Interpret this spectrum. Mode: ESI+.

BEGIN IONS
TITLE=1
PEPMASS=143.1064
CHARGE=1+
83.040 40
83.052 125
84.960 57
85.064 334 C5H9O+ loss of C3H6O
97.066 60
97.100 191 C7H13+ loss of CH2O2
99.080 34 C6H11O+ loss of C2H4O
107.087 77 C8H11+ loss of 2 H2O
109.064 43 C7H9O+ loss of CH6O
115.968 74
125.096 846 C8H13O+ loss of H2O
128.035 34
131.972 69
134.011 34
141.023 55
141.040 74
143.107 999 C8H15O2+ (precursor)
END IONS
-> C8H15O2+; most likely C8H14O2 as [M+H]+. No structure assigned. Eluted at 0.9 min.
Possible structures for C8H14O2 [M+H]+ (probability): 4-butyloxolan-2-one, CCCCC1COC(=O)C1 (0.05); 4-methyl-4,5,6,7-tetrahydro-3H-dioxonine, CC1CCCC=COOC1 (0.04); 2,2-dimethyl-4-methylidene-1,3-dioxepane, C=C1CCCOC(C)(C)O1 (0.04); none of these (0.87)

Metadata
Organism: Homo sapiens
Mass spectrometer: maXis
Sample: material: feces
Project: Danone fermentation study
Repository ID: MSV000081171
